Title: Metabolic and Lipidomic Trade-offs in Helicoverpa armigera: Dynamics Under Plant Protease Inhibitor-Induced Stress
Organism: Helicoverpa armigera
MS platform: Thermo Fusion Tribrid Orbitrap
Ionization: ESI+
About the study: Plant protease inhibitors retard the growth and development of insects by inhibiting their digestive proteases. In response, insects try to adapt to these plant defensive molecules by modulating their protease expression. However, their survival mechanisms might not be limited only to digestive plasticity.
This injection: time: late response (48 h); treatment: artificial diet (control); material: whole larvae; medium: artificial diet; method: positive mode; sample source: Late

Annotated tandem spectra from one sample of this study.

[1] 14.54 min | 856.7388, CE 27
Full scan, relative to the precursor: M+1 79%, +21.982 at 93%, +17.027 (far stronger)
40-100% | 337.271 [C21H37O3+] 559.468 [C36H63O4+] 599.499 [C39H67O4+]
10-40% | 80.049 [C5H6N+] 81.070 [C6H9+] 95.085 [C7H11+] 121.101 [C9H13+] 184.072 263.235 [C18H31O+] 601.515 [C39H69O4+]
ID: Level 3: TG 51:5 | C54H94O6 | [M+NH4]+. Sum composition; the individual chains are not resolved.

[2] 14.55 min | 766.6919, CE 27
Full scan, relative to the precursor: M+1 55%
40-100% | 467.406 [C29H55O4+] 493.421 [C31H57O4+] 495.437 [C31H59O4+] 521.454 [C33H61O4+] 549.484 [C35H65O4+] 577.515 [C37H69O4+]
10-40% | 81.070 [C6H9+] 95.085 [C7H11+] 523.469 [C33H63O4+]
0-10% | 97.101 [C7H13+]
ID: Lipid: TG 44:1 (C47H88O6, [M+NH4]+).

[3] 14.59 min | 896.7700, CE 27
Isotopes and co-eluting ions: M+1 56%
40-100% | 599.500 [C39H67O4+]
0-10% | 81.070 [C6H9+] 95.085 [C7H11+] 109.101 [C8H13+] 121.101 123.116 [C9H15+] 149.132 245.225 263.235 [C18H31O+] 337.271 [C21H37O3+]
ID: triacylglycerol; TG 54:6; C57H98O6; [M+NH4]+.

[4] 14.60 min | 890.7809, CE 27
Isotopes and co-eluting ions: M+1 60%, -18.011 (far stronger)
40-100% | 577.515 [C37H69O4+] 603.531 [C39H71O4+]
10-40% | 95.085 [C7H11+] 591.494 [C37H67O5+] 605.546 [C39H73O4+] 617.510 [C39H69O5+]
0-10% | 81.070 [C6H9+] 109.101 [C8H13+] 265.251 [C18H33O+] 575.501 [C37H67O4+]
ID: Likely formula C55H100O7 ([M+NH4]+, ion C55H104NO7+). Likely class: Glycerolipids.

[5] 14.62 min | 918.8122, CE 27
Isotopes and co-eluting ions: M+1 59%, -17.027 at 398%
40-100% | 603.531 [C39H71O4+] 605.546 [C39H73O4+] 617.510 [C39H69O5+] 619.526 [C39H71O5+]
10-40% | 81.069 [C6H9+] 95.085 [C7H11+] 109.101 [C8H13+] 265.251 [C18H33O+] 339.287 [C21H39O3+] 601.515 [C39H69O4+]
ID: Likely formula C57H104O7 ([M+NH4]+, ion C57H108NO7+). Likely class: Glycerolipids.

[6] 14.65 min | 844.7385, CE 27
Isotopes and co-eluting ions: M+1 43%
40-100% | 547.468 [C35H63O4+]
10-40% | 95.085 [C7H11+] 571.469 [C37H63O4+] 575.500 [C37H67O4+] 599.500 [C39H67O4+] 601.515 [C39H69O4+]
0-10% | 81.069 [C6H9+] 109.101 [C8H13+] 263.235 [C18H31O+] 545.453 [C35H61O4+]
ID: triacylglycerol; TG 50:4; C53H94O6; [M+NH4]+.

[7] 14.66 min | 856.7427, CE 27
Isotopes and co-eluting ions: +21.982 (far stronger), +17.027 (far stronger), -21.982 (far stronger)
40-100% | 184.072 337.272 [C21H37O3+] 559.468 [C36H63O4+] 599.499 [C39H67O4+] 600.504 856.745
10-40% | 95.085 [C7H11+] 109.100 [C8H13+] 123.116 [C9H15+] 601.516 [C39H69O4+]
ID: [M+NH4]+ of TG 51:5, C54H94O6 (rule-based lipid annotation).

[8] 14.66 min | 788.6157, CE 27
40-100% | 184.072 [C5H15NO4P+]
0-10% | 124.999 185.076 788.614 [precursor]
ID: phosphatidylcholine; PC 36:1; C44H86NO8P; [M+H]+. Only the total of carbons and double bonds is known.

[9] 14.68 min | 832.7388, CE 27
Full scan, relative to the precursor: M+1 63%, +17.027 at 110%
40-100% | 575.500 [C37H67O4+]
10-40% | 95.085 [C7H11+] 313.271 [C19H37O3+] 337.271 [C21H37O3+] 533.453 [C34H61O4+] 535.469 [C34H63O4+] 559.468 [C36H63O4+] 561.484 [C36H65O4+] 577.515 [C37H69O4+]
0-10% | 109.101 [C8H13+]
ID: Level 3: TG 49:3 | C52H94O6 | [M+NH4]+. Only the total of carbons and double bonds is known.

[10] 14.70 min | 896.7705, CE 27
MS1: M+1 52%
40-100% | 599.499 [C39H67O4+]
0-10% | 81.069 [C6H9+] 95.085 [C7H11+] 109.101 [C8H13+] 121.100 123.116 [C9H15+] 135.116 245.225 [C18H29+] 263.235 [C18H31O+] 337.271 [C21H37O3+]
ID: triacylglycerol; TG 54:6; C57H98O6; [M+NH4]+.

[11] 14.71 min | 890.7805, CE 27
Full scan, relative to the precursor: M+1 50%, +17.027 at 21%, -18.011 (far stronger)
40-100% | 603.530 [C39H71O4+]
10-40% | 95.085 [C7H11+] 577.515 [C37H69O4+] 605.546 [C39H73O4+] 617.509 [C39H69O5+]
0-10% | 81.069 [C6H9+] 109.101 [C8H13+] 265.251 [C18H33O+] 575.499 [C37H67O4+] 591.497 [C37H67O5+]
ID: Likely formula C55H100O7 ([M+NH4]+, ion C55H104NO7+). Likely class: Glycerolipids.

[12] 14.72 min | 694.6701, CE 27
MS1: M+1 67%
40-100% | 694.666 [precursor]
10-40% | 255.230 [C16H31O2+] 283.261 [C18H35O2+] 438.427 [C28H56NO2+] 466.458 [C30H60NO2+]
0-10% | 227.200 [C14H27O2+] 311.292 [C20H39O2+] 406.378 406.411 410.397 [C26H52NO2+]
ID: Ion formula probably C44H88NO4+. Likely class: Fatty Acyls.

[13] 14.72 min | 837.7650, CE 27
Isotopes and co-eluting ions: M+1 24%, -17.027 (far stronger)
40-100% | 537.476 538.484 539.491 540.493 [C33H66NO4+] 562.487 563.490 [C35H65NO4+•] 564.494 [C35H66NO4+] 577.506 [C36H67NO4+•] 578.511 [C36H68NO4+] 579.521
ID: The ion is C51H101N2O6+. This ion alone may not settle the call.

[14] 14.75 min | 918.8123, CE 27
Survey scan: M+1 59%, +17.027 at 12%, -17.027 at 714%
40-100% | 601.515 [C39H69O4+] 603.531 [C39H71O4+] 605.546 [C39H73O4+] 617.510 [C39H69O5+] 619.525 [C39H71O5+]
10-40% | 81.069 [C6H9+] 95.085 [C7H11+] 109.101 [C8H13+] 265.251 [C18H33O+] 575.499 [C37H67O4+]
ID: Likely formula C57H104O7 ([M+NH4]+, ion C57H108NO7+). Likely class: Glycerolipids.

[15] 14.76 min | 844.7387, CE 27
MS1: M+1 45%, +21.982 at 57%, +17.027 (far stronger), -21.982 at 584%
40-100% | 184.072 547.468 [C35H63O4+]
10-40% | 81.069 [C6H9+] 95.085 [C7H11+] 545.453 [C35H61O4+] 571.468 [C37H63O4+] 573.484 [C37H65O4+] 575.499 [C37H67O4+] 599.499 [C39H67O4+] 601.514 [C39H69O4+]
ID: [M+NH4]+ of TG 50:4, C53H94O6 (rule-based lipid annotation). Sum composition; the individual chains are not resolved.

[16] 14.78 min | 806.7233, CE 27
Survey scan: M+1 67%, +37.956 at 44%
40-100% | 509.454 [C32H61O4+] 533.453 [C34H61O4+] 547.467 [C35H63O4+] 549.484 [C35H65O4+] 561.483 [C36H65O4+]
10-40% | 95.085 [C7H11+] 109.100 [C8H13+] 507.439 [C32H59O4+] 535.469 [C34H63O4+] 575.501 [C37H67O4+]
ID: [M+NH4]+ of TG 47:2, C50H92O6 (rule-based lipid annotation).

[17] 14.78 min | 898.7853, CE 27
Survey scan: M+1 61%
40-100% | 599.499 [C39H67O4+] 601.515 [C39H69O4+]
0-10% | 81.069 [C6H9+] 95.085 [C7H11+] 109.101 [C8H13+] 121.100 [C9H13+] 123.116 [C9H15+] 135.116 [C10H15+] 263.235 [C18H31O+] 265.251 [C18H33O+]
ID: [M+NH4]+ of TG 54:5, C57H100O6 (rule-based lipid annotation).

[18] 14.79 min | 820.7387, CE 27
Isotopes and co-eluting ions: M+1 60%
40-100% | 523.468 [C33H63O4+] 547.468 [C35H63O4+] 575.500 [C37H67O4+]
10-40% | 95.085 [C7H11+] 109.101 [C8H13+] 521.453 [C33H61O4+] 549.484 [C35H65O4+] 577.515 [C37H69O4+]
0-10% | 81.069 [C6H9+] 123.116 [C9H15+]
ID: Lipid: TG 48:2 (C51H94O6, [M+NH4]+).

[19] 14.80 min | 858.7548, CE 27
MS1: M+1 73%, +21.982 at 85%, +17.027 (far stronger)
40-100% | 561.484 [C36H65O4+] 601.515 [C39H69O4+]
10-40% | 81.069 [C6H9+] 95.085 [C7H11+] 337.271 [C21H37O3+] 339.287 [C21H39O3+] 559.468 [C36H63O4+] 575.498 [C37H67O4+] 585.484 [C38H65O4+] 599.500 [C39H67O4+]
ID: triacylglycerol; TG 51:4; C54H96O6; [M+NH4]+.

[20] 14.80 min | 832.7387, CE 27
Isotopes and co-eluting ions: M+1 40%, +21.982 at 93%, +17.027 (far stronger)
40-100% | 575.499 [C37H67O4+]
10-40% | 81.069 [C6H9+] 95.085 [C7H11+] 121.100 [C9H13+] 313.271 [C19H37O3+] 337.271 [C21H37O3+] 533.452 [C34H61O4+] 535.468 [C34H63O4+] 559.467 [C36H63O4+] 577.516 [C37H69O4+]
ID: [M+NH4]+ of TG 49:3, C52H94O6 (rule-based lipid annotation).

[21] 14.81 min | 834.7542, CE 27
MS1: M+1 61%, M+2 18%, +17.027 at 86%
40-100% | 537.484 [C34H65O4+] 561.484 [C36H65O4+] 575.500 [C37H67O4+] 577.515 [C37H69O4+]
10-40% | 81.069 [C6H9+] 95.085 [C7H11+] 109.101 [C8H13+] 313.271 [C19H37O3+] 339.287 [C21H39O3+] 535.469 [C34H63O4+]
ID: triacylglycerol; TG 49:2; C52H96O6; [M+NH4]+.

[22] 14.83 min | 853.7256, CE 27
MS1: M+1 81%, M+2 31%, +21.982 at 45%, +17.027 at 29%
40-100% | 853.720 [precursor]
10-40% | 597.481 [C37H66NaO4+]
0-10% | 94.856 551.499 571.467 573.483 575.500 578.508 579.513 599.497 [C37H68NaO4+]
ID: Likely formula C53H98O6 ([M+Na]+, ion C53H98NaO6+). Likely class: Glycerolipids.

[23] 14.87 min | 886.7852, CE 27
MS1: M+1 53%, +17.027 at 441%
40-100% | 587.500 [C38H67O4+] 589.515 [C38H69O4+]
10-40% | 81.069 [C6H9+] 95.085 [C7H11+] 109.101 [C8H13+] 599.499 [C39H67O4+] 601.515 [C39H69O4+] 603.531 [C39H71O4+]
0-10% | 121.100 [C9H13+] 263.235 [C18H31O+]
ID: triacylglycerol; TG 53:4; C56H100O6; [M+NH4]+.

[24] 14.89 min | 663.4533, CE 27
40-100% | 495.263 [C30H40O4P+] 551.325 [C34H48O4P+]
10-40% | 439.200 [C26H32O4P+] 607.388 [C38H56O4P+ (C4H8 lost)]
0-10% | 663.447 [precursor]
ID: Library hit: Tris(2,4-di-tert-butylphenyl)phosphate; C42H63O4P; [M+H]+; c1(OP(=O)(Oc2ccc(C(C)(C)C)cc2C(C)(C)C)Oc2ccc(C(C)(C)C)cc2C(C)(C)C)ccc(C(C)(C)C)cc1C(C)(C)C. Regioisomers cannot be ruled out by MS2.

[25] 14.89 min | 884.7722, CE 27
40-100% | 80.049 585.485 [C38H65O4+] 587.500 [C38H67O4+] 601.514 [C39H69O4+]
10-40% | 95.085 [C7H11+] 109.101 [C8H13+] 121.100 [C9H13+] 599.499 [C39H67O4+] 602.517 884.766 [precursor]
ID: The ion is C56H102NO6+. Likely class: Glycerolipids.

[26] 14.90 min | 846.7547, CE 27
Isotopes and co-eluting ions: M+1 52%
40-100% | 547.469 [C35H63O4+] 549.484 [C35H65O4+] 573.484 [C37H65O4+] 575.500 [C37H67O4+] 601.515 [C39H69O4+]
10-40% | 81.069 [C6H9+] 95.085 [C7H11+] 109.101 [C8H13+] 577.515 [C37H69O4+]
0-10% | 123.116 [C9H15+]
ID: Level 3: TG 50:3 | C53H96O6 | [M+NH4]+.

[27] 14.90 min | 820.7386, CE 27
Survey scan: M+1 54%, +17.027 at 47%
40-100% | 523.468 [C33H63O4+] 547.468 [C35H63O4+] 575.499 [C37H67O4+]
10-40% | 95.085 [C7H11+] 109.101 [C8H13+] 521.453 [C33H61O4+] 549.484 [C35H65O4+] 577.515 [C37H69O4+]
0-10% | 81.069 [C6H9+] 123.116 [C9H15+]
ID: triacylglycerol; TG 48:2; C51H94O6; [M+NH4]+.

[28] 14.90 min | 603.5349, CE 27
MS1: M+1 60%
40-100% | 603.528 [precursor]
10-40% | 81.069 [C6H9+] 95.085 [C7H11+] 109.101 [C8H13+] 121.100 [C9H13+] 135.116 [C10H15+] 265.251 [C18H33O+]
0-10% | 83.085 [C6H11+] 93.069 [C7H9+] 97.101 [C7H13+]
ID: The ion is C39H71O4+. Likely class: Glycerolipids.

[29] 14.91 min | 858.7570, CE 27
40-100% | 561.484 [C36H65O4+] 601.515 [C39H69O4+]
10-40% | 95.085 [C7H11+] 109.101 [C8H13+] 337.271 [C21H37O3+] 339.287 [C21H39O3+] 559.469 [C36H63O4+] 599.500 [C39H67O4+] 602.518 858.760 [precursor]
ID: Level 3: TG 51:4 | C54H96O6 | [M+NH4]+.

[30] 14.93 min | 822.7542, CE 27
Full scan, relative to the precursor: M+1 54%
40-100% | 523.469 [C33H63O4+] 549.484 [C35H65O4+] 577.515 [C37H69O4+]
10-40% | 551.500 [C35H67O4+]
0-10% | 81.069 [C6H9+] 95.085 [C7H11+] 109.101 [C8H13+] 211.204 [C14H27O+] 239.235 [C16H31O+] 265.251 [C18H33O+]
ID: Lipid: TG 48:1 (C51H96O6, [M+NH4]+).

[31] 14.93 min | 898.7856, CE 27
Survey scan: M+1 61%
40-100% | 599.500 [C39H67O4+] 601.515 [C39H69O4+]
10-40% | 95.085 [C7H11+]
0-10% | 81.069 [C6H9+] 109.101 [C8H13+] 121.100 [C9H13+] 123.116 [C9H15+] 135.116 [C10H15+] 263.235 [C18H31O+] 265.251 [C18H33O+]
ID: Level 3: TG 54:5 | C57H100O6 | [M+NH4]+.

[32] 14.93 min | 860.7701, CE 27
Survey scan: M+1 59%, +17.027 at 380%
40-100% | 561.484 [C36H65O4+] 563.500 [C36H67O4+] 601.516 [C39H69O4+] 603.531 [C39H71O4+]
10-40% | 95.085 [C7H11+] 265.251 [C18H33O+] 339.287 [C21H39O3+] 575.500 [C37H67O4+] 577.515 [C37H69O4+] 587.500 [C38H67O4+]
ID: [M+NH4]+ of TG 51:3, C54H98O6 (rule-based lipid annotation).

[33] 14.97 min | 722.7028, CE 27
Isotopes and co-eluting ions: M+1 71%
40-100% | 722.697 [precursor]
10-40% | 255.230 [C16H31O2+] 283.261 [C18H35O2+] 466.458 [C30H60NO2+] 494.490 [C32H64NO2+]
0-10% | 311.292 [C20H39O2+] 438.428 [C28H56NO2+] 466.496 484.470 512.500
ID: Ion formula probably C46H92NO4+.

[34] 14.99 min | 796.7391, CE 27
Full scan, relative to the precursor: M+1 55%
40-100% | 523.469 [C33H63O4+] 551.500 [C35H67O4+]
0-10% | 81.069 95.085 [C7H11+] 109.101 [C8H13+] 123.116 211.204 [C14H27O+] 239.235 [C16H31O+] 495.437 537.484
ID: [M+NH4]+ of TG 46:0, C49H94O6 (rule-based lipid annotation).

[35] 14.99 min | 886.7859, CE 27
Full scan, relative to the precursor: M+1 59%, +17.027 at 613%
40-100% | 587.499 [C38H67O4+] 589.515 [C38H69O4+] 601.515 [C39H69O4+]
10-40% | 81.069 [C6H9+] 95.085 [C7H11+] 109.101 [C8H13+] 599.499 [C39H67O4+] 603.531 [C39H71O4+]
0-10% | 121.100 [C9H13+] 263.235 [C18H31O+]
ID: [M+NH4]+ of TG 53:4, C56H100O6 (rule-based lipid annotation). Only the total of carbons and double bonds is known.

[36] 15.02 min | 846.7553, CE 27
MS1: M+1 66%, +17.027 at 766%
40-100% | 547.468 [C35H63O4+] 549.484 [C35H65O4+] 573.484 [C37H65O4+] 575.500 [C37H67O4+] 601.515 [C39H69O4+]
10-40% | 81.069 [C6H9+] 95.085 [C7H11+] 109.101 [C8H13+] 577.515 [C37H69O4+]
0-10% | 263.235 [C18H31O+]
ID: triacylglycerol; TG 50:3; C53H96O6; [M+NH4]+. Only the total of carbons and double bonds is known.

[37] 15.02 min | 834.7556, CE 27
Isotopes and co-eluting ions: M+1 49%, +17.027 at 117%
40-100% | 535.469 [C34H63O4+] 537.484 [C34H65O4+] 561.484 [C36H65O4+] 575.500 [C37H67O4+] 577.515 [C37H69O4+]
10-40% | 81.070 [C6H9+] 95.085 [C7H11+] 109.101 [C8H13+] 313.271 [C19H37O3+] 339.287 [C21H39O3+]
ID: triacylglycerol; TG 49:2; C52H96O6; [M+NH4]+.

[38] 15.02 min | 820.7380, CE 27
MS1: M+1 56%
40-100% | 523.469 [C33H63O4+] 547.469 [C35H63O4+] 575.500 [C37H67O4+]
10-40% | 81.069 [C6H9+] 95.085 [C7H11+] 109.101 [C8H13+] 521.453 [C33H61O4+] 549.484 [C35H65O4+] 577.515 [C37H69O4+]
0-10% | 123.116 [C9H15+]
ID: Level 3: TG 48:2 | C51H94O6 | [M+NH4]+.
